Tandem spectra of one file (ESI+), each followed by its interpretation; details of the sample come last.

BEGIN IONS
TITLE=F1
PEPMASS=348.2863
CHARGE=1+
56.965 3
58.953 3
67.055 6 C5H7+
69.070 4 C5H9+
81.070 13 C6H9+
93.070 5 C7H9+
95.086 7 C7H11+
107.086 5 C8H11+
111.117 4 C8H15+
121.101 8 C9H13+
131.085 4 C10H11+
133.101 5 C10H13+
135.117 5 C10H15+
244.182 4
348.288 100 C20H39NNaO2+ precursor
END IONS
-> The ion is C20H39NNaO2+. Another ion of the same compound would help confirm this. RT 7.2 min.

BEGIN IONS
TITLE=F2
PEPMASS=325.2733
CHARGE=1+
55.055 26 C4H7+
57.070 70 C4H9+
67.055 46 C5H7+
69.070 66 C5H9+
71.086 56 C5H11+
81.070 89 C6H9+
83.086 67 C6H11+
85.101 32 C6H13+
93.070 34 C7H9+
95.086 100 C7H11+
97.101 46 C7H13+
107.086 35 C8H11+
109.101 61 C8H13+
121.101 50 C9H13+
123.117 25 C9H15+
135.117 46 C10H15+
139.112 21 C9H15O+
149.132 25 C11H17+
END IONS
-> The ion is C20H37O3+. RT 7.3 min.

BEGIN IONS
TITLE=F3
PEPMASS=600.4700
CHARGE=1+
57.070 22 C4H9+
59.049 10
71.086 21 C5H11+
73.065 5 C4H9O+
85.101 12 C6H13+
87.044 4
89.010 3
89.060 100 C4H9O2+
99.117 3
111.116 3
117.091 7 C6H13O2+
133.086 55 C6H13O3+
177.112 14 C8H17O4+
257.248 3 C16H33O2+
309.738 3
374.149 3
511.600 3
END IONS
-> Polidocanol, C30H62O10, [M+NH4]+, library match (level 2). SMILES CCCCCCCCCCCCOCCOCCOCCOCCOCCOCCOCCOCCOCCO Chain, branch and double-bond positions are not determined. Belongs to Organic oxygen compounds > Organooxygen compounds. RT 7.1 min.

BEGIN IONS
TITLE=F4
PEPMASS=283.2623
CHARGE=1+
55.055 16 C4H7+
57.070 25 C4H9+
67.055 26 C5H7+
69.070 39 C5H9+
71.086 20 C5H11+
81.070 48 C6H9+
83.086 44 C6H11+
93.070 21 C7H9+
95.086 67 C7H11+
97.101 28 C7H13+
107.086 18 C8H11+
109.101 46 C8H13+
121.101 16 C9H13+
123.117 19 C9H15+
135.117 31 C10H15+
149.133 19 C11H17+
247.242 14 C18H31+
283.262 100 C18H35O2+ precursor
END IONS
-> Ion C18H35O2+, likely [M+H]+ of C18H34O2; structure open. RT 7.6 min.

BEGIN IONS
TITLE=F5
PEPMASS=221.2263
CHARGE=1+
67.055 44 C5H7+
69.070 16 C5H9+
72.937 8
81.070 59 C6H9+
83.086 19 C6H11+
95.086 100 C7H11+
98.975 8
109.101 49 C8H13+
113.964 19
123.117 19 C9H15+
137.133 9 C10H17+
138.959 20
139.924 32
156.970 42
157.934 14
179.985 17
180.950 9
221.226 11 C16H29+ precursor
END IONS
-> The ion is C16H29+. RT 7.7 min.

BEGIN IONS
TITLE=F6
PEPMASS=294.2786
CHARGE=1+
57.070 31 C4H9+
67.055 58 C5H7+
69.070 43 C5H9+
81.070 95 C6H9+
83.086 48 C6H11+
93.070 26 C7H9+
95.086 100 C7H11+
97.101 50 C7H13+
107.085 25 C8H11+
109.101 66 C8H13+
123.117 36 C9H15+
135.116 28 C10H15+
147.117 24 C11H15+
161.132 26 C12H17+
245.226 24 C18H29+
259.242 28 C19H31+
277.252 43 C19H33O+
294.279 46 C19H36NO+ precursor
END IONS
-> Best ion formula, uncertain: C19H36NO+. Another ion of the same compound would help confirm this. RT 7.7 min.

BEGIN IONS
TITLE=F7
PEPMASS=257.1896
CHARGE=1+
55.055 7 C4H7+
56.965 6
57.070 9 C4H9+
69.070 8 C5H9+
81.070 43 C6H9+
83.086 7 C6H11+
88.076 13
95.085 7 C7H11+
97.101 9 C7H13+
140.068 25
145.101 10 C11H13+
147.081 10 C10H11O+
173.133 32 C13H17+
179.845 7
185.119 8
189.127 29 C13H17O+
199.148 7 C15H19+
257.190 100 C18H25O+ precursor
END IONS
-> The ion is C18H25O+. RT 7.3 min.

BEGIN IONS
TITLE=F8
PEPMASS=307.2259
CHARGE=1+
55.055 6 C4H7+
67.055 17 C5H7+
71.086 6 C5H11+
81.070 19 C6H9+
93.070 6 C7H9+
95.086 28 C7H11+
107.085 8 C8H11+
109.101 14 C8H13+
119.086 6 C9H11+
121.101 7 C9H13+
131.086 7 C10H11+
133.101 14 C10H13+
145.101 6 C11H13+
151.112 8 C10H15O+
247.205 21 C17H27O+
257.190 15 C18H25O+
275.200 100 C18H27O2+
276.205 6
END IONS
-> The ion is C19H31O3+. RT 6.7 min.
Possible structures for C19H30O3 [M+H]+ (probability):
- CCC=CCC1=C(CCCCCCCC(=O)OC)CCC1=O (in silico) (0.08)
- CCCCC=CC1=C(CCCCCCC(=O)OC)C(=O)CC1 (0.05)
- CCCC=CC1=C(CCCCCCCC(=O)OC)C(=O)CC1 (0.05)
- none of these (0.82)

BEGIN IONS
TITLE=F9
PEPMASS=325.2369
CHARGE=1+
67.054 22 C5H7+
81.070 13 C6H9+
83.086 14 C6H11+
93.070 24 C7H9+
95.049 23 C6H7O+
95.086 40 C7H11+
109.101 32 C8H13+
111.044 10 C6H7O2+
123.081 11 C8H11O+
137.096 11 C9H13O+
149.096 9 C10H13O+
155.107 14 C9H15O2+
163.112 13 C11H15O+
223.132 23 C13H19O3+
256.833 24
275.200 37 C18H27O2+
292.227 11
293.211 100 C18H29O3+
END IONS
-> The ion is C19H33O4+. RT 6.7 min.

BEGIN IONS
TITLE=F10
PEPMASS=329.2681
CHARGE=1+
67.054 48 C5H7+
71.086 34 C5H11+
81.070 100 C6H9+
91.054 38 C7H7+
93.070 42 C7H9+
95.086 82 C7H11+
105.070 36 C8H9+
109.101 48 C8H13+
117.070 34 C9H9+
121.101 35 C9H13+
131.086 64 C10H11+
133.101 54 C10H13+
135.116 40 C10H15+
145.101 36 C11H13+
147.117 42 C11H15+
159.117 56 C12H15+
173.132 42 C13H17+
279.231 53 C18H31O2+
END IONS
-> The ion is C19H37O4+. RT 6.7 min.

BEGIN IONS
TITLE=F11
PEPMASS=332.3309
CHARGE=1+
58.066 23 C3H8N+
91.054 61 C7H7+
240.268 30 C16H34N+
241.271 2
269.143 2
332.331 100 C23H42N+ precursor
END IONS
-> The ion is C23H42N+. Class: Benzene and substituted derivatives. RT 7.0 min.

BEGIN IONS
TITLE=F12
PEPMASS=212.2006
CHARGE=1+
55.055 27 C4H7+
57.070 25 C4H9+
69.070 68 C5H9+
81.070 28 C6H9+
83.086 56 C6H11+
95.085 41 C7H11+
97.065 23 C6H9O+
97.101 76 C7H13+
100.076 26 C5H10NO+
107.085 24 C8H11+
111.117 26 C8H15+
114.091 26 C6H12NO+
121.101 37
135.117 26 C10H15+
147.945 24
177.164 77 C13H21+
195.174 44 C13H23O+
212.201 100 C13H26NO+ precursor
END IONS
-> The ion is C13H26NO+. RT 7.8 min.

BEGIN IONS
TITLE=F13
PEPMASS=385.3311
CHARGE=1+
57.070 56 C4H9+
67.055 41 C5H7+
69.070 43 C5H9+
71.086 44 C5H11+
81.070 89 C6H9+
83.086 52 C6H11+
85.101 29 C6H13+
95.086 100 C7H11+
97.101 51 C7H13+
107.085 23 C8H11+
109.101 65 C8H13+
121.101 46 C9H13+
123.117 27 C9H15+
135.117 46 C10H15+
149.133 29 C11H17+
321.314 20 C22H41O+
349.310 48 C23H41O2+
385.332 44 C23H45O4+ precursor
END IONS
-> Ion C23H45O4+, likely [M+H]+ of C23H44O4; structure open. Class: Fatty Acyls. RT 8.2 min.
Possible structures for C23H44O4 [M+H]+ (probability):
- Tricosanedioic acid, O=C(O)CCCCCCCCCCCCCCCCCCCCCC(=O)O (0.07)
- none of these (0.93)

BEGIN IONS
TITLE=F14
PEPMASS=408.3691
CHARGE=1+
57.070 27 C4H9+
67.055 4 C5H7+
69.070 7 C5H9+
71.086 27 C5H11+
81.070 11 C6H9+
83.086 4 C6H11+
85.101 18 C6H13+
89.060 100
95.085 4
109.101 3
111.117 4 C8H15+
133.086 37
177.112 5
195.123 37 C8H19O5+
367.215 12
380.224 4
391.343 18 C22H47O5+
END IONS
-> Ion C22H50NO5+, likely [M+NH4]+ of C22H46O5; structure open. Class: Organooxygen compounds. RT 8.0 min.
Possible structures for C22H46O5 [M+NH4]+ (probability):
- 2-[2-[2-(2-tetradecoxyethoxy)ethoxy]ethoxy]ethanol, CCCCCCCCCCCCCCOCCOCCOCCOCCO (0.62)
- none of these (0.38)

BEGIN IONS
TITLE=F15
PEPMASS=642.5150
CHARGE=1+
57.070 18 C4H9+
59.050 10 C3H7O+
71.086 24 C5H11+
73.065 4 C4H9O+
83.085 4
85.101 14 C6H13+
87.044 4
89.060 100 C4H9O2+
97.101 5 C7H13+
133.086 48 C6H13O3+
177.112 14 C8H17O4+
343.323 4
510.080 3
574.826 4
578.532 3
END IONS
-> Ion C33H72NO10+, likely [M+NH4]+ of C33H68O10; structure open. Class: Organooxygen compounds. RT 8.2 min.
Possible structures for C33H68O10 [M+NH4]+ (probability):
- CCCCCCCCCCCCCCCOCCOCCOCCOCCOCCOCCOCCOCCOCCO (0.30)
- none of these (0.70)

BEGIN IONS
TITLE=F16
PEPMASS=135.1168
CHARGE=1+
67.055 13 C5H7+
71.029 42
79.054 30 C6H7+
81.070 11 C6H9+
83.038 7
91.001 16
91.054 8 C7H7+
92.000 8
93.070 57 C7H9+
94.045 16
94.065 5
95.060 5
100.006 6
107.085 48 C8H11+
109.076 8
114.017 5
121.957 6
135.117 100 C10H15+ precursor
END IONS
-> The ion is C10H15+. RT 7.0 min.

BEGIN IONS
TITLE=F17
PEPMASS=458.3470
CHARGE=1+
57.070 24 C4H9+
71.086 54 C5H11+
84.118 3
85.101 25 C6H13+
87.044 5 C4H7O2+
89.060 100
93.070 8 C7H9+
121.065 84 C8H9O+
133.086 75
147.080 6 C10H11O+
165.091 64 C10H13O2+
177.112 13
209.117 19 C12H17O3+
247.205 20 C17H27O+
264.989 3
291.232 13
315.180 100 C16H27O6+
441.319 17
END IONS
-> The ion is C25H48NO6+. Class: Benzene and substituted derivatives. RT 7.0 min.

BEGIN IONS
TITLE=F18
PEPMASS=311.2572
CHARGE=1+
55.055 31 C4H7+
57.070 60 C4H9+
67.055 58 C5H7+
69.070 48 C5H9+
71.086 37 C5H11+
81.070 100 C6H9+
83.086 49 C6H11+
93.070 38 C7H9+
95.086 100 C7H11+
97.101 30 C7H13+
107.085 39 C8H11+
109.101 66 C8H13+
121.101 61 C9H13+
123.117 39 C9H15+
135.117 35 C10H15+
169.159 29 C11H21O+
278.219 60
279.232 54 C18H31O2+
END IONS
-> The ion is C19H35O3+. RT 7.0 min.

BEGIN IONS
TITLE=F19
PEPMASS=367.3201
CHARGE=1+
55.055 27 C4H7+
57.070 67 C4H9+
67.055 51 C5H7+
69.070 58 C5H9+
71.086 56 C5H11+
81.070 89 C6H9+
83.086 56 C6H11+
85.101 29 C6H13+
93.070 24 C7H9+
95.085 100 C7H11+
97.101 46 C7H13+
107.085 30 C8H11+
109.101 56 C8H13+
111.117 17 C8H15+
121.101 51 C9H13+
123.117 27 C9H15+
135.117 46 C10H15+
149.133 26 C11H17+
END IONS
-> Lipid MG 20:1 (C23H44O4, [M+H-H2O]+); chains and positions are not fixed. RT 8.2 min.

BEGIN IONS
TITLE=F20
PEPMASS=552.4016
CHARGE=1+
59.050 11 C3H7O+
86.096 15 C5H12N+
104.107 89 C5H14NO+
125.000 4
184.073 100 C5H15NO4P+
534.386 3
552.403 9 C28H59NO7P+ precursor
END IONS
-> [M+H]+ of LPC 20:0, C28H58NO7P (rule-based lipid annotation). RT 7.6 min.

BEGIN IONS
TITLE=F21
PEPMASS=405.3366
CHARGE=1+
67.055 43 C5H7+
69.070 40 C5H9+
71.086 18 C5H11+
81.070 74 C6H9+
83.086 29 C6H11+
93.070 37 C7H9+
95.086 79 C7H11+
107.085 17 C8H11+
109.101 47 C8H13+
111.044 100 C6H7O2+
120.081 56
121.101 39 C9H13+
123.117 35 C9H15+
133.101 15 C10H13+
145.101 16 C11H13+
166.086 37
387.326 38 C26H43O2+
405.337 46 C26H45O3+ precursor
END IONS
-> Precursor ion composition C26H45O3+; no structure assigned. RT 8.2 min.

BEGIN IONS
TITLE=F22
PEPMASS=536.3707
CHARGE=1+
59.049 3
60.081 4 C3H10N+
86.097 23 C5H12N+
89.060 5
104.107 91 C5H14NO+
125.000 5 C2H6O4P+
184.073 100 C5H15NO4P+
536.368 15 C27H55NO7P+ precursor
END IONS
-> Fragments are those of a lysophosphatidylcholine. Mass fits LPC 19:1, C27H54NO7P, as [M+H]+. RT 6.7 min.

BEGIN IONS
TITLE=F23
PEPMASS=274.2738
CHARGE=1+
55.055 2 C4H7+
57.070 4 C4H9+
69.070 2 C5H9+
70.065 3 C4H8N+
71.086 2 C5H11+
88.076 7 C4H10NO+
106.086 9 C4H12NO2+
155.974 2
161.133 3
173.132 3
210.951 3
229.195 4
255.175 2
256.173 2
256.216 2
256.264 4 C16H34NO+
257.189 2
274.274 100 C16H36NO2+ precursor
END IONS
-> Ion C16H36NO2+, likely [M+H]+ of C16H35NO2; structure open. RT 6.8 min.
Possible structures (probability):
- Lauryldiethanolamine, CCCCCCCCCCCCN(CCO)CCO as [M+H]+ (0.34)
- Palmitic acid, CCCCCCCCCCCCCCCC(=O)O as [M+NH4]+ (0.06)
- none of these (0.60)

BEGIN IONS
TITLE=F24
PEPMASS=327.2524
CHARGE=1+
55.055 25 C4H7+
67.055 48 C5H7+
69.070 33 C5H9+
79.054 32 C6H7+
81.070 72 C6H9+
83.086 46 C6H11+
93.070 48 C7H9+
95.086 54 C7H11+
97.101 44 C7H13+
107.086 52 C8H11+
109.101 35 C8H13+
119.086 28 C9H11+
121.101 100 C9H13+
133.101 29 C10H13+
135.116 57 C10H15+
240.910 32
291.231 93 C19H31O2+
327.252 41 C19H35O4+ precursor
END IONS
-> The ion is C19H35O4+. RT 6.7 min.

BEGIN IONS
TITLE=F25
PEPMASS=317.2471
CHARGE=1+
67.055 31 C5H7+
81.070 36 C6H9+
91.054 29 C7H7+
93.070 19 C7H9+
95.086 23 C7H11+
105.070 41 C8H9+
117.070 19 C9H9+
119.085 31 C9H11+
129.070 24 C10H9+
131.085 48 C10H11+
133.101 19 C10H13+
145.101 35 C11H13+
157.101 23 C12H13+
183.117 24
201.127 27 C14H17O+
267.211 21 C20H27+
285.221 42 C20H29O+
317.247 100 C21H33O2+ precursor
END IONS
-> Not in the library, but it fragments like 6-pentadeca-1,3,6,9-tetraenyloxan-2-one (CCCCCC=CCC=CCC=CC=CC1CCCC(=O)O1) offset by +14.0157 = +CH2. That gives C21H32O2 ([M+H]+). Probably one more CH2 (methylated form or homolog); the site is not known. The scaffold is a hypothesis. RT 7.5 min.

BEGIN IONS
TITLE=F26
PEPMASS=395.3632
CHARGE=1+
57.070 5 C4H9+
60.045 6 C2H6NO+
67.055 5 C5H7+
69.070 11 C5H9+
81.070 11 C6H9+
83.086 15 C6H11+
95.085 13 C7H11+
97.101 12 C7H13+
109.101 13 C8H13+
111.117 5 C8H15+
121.101 5 C9H13+
123.117 5 C9H15+
142.159 5 C9H20N+
210.185 6 C13H24NO+
319.299 9 C22H39O+
336.325 13 C22H42NO+
353.353 14 C22H45N2O+
395.363 100 C24H47N2O2+ precursor
END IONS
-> Best ion formula, uncertain: C24H47N2O2+. RT 7.9 min.

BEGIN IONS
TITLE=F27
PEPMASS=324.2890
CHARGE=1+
57.070 86 C4H9+
67.054 40 C5H7+
69.070 53 C5H9+
71.086 60 C5H11+
81.070 90 C6H9+
83.086 51 C6H11+
85.101 38 C6H13+
95.085 100 C7H11+
97.101 54 C7H13+
107.085 35 C8H11+
109.101 62 C8H13+
121.101 47 C9H13+
123.117 31 C9H15+
135.116 38 C10H15+
149.133 32 C11H17+
247.242 50 C18H31+
265.252 39 C18H33O+
307.262 44 C20H35O2+
END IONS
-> The ion is best explained as C20H38NO2+. RT 6.9 min.

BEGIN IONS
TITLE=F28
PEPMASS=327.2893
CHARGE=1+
55.055 13 C4H7+
57.034 20 C3H5O+
57.070 67 C4H9+
67.055 15 C5H7+
69.070 23 C5H9+
71.086 46 C5H11+
81.070 39 C6H9+
83.086 30 C6H11+
85.101 30 C6H13+
95.085 52 C7H11+
97.101 25 C7H13+
109.101 31 C8H13+
111.117 11 C8H15+
123.116 18 C9H15+
137.132 4 C10H17+
186.222 11
271.262 4
327.293 100 C20H39O3+ precursor
END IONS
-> Formula only (level 4): ion C20H39O3+; adduct uncertain. RT 7.9 min.

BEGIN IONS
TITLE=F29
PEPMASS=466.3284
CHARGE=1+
57.070 4
69.070 3
84.081 9 C5H10N+
95.085 4
155.010 8 C3H8O5P+
294.315 100 C20H40N+
295.318 9
312.326 46 C20H42NO+
313.329 4
392.292 4 C20H43NO4P+
448.317 18 C23H47NO5P+
466.329 22 C23H49NO6P+ precursor
END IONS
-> Ion C23H49NO6P+, likely [M+H]+ of C23H48NO6P; structure open. Class: Glycerophospholipids. RT 7.0 min.
Possible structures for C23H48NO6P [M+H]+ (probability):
- CCCCCCCCC=CCCCCCCCCNCCOP(=O)(O)OCC(O)CO (in silico) (0.09)
- none of these (0.91)

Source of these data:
Species: Mus musculus
MS platform: Q Exactive
Study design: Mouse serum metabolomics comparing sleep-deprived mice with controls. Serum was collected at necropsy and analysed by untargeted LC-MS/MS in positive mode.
Run details: material: serum; extract: methanol-water (4:1); strain: C57BL/6N; method: C18 reverse phase, positive mode, Q Exactive; health: healthy; treatment: control (no sleep deprivation)
Title: ONR Primary - plasma
MassIVE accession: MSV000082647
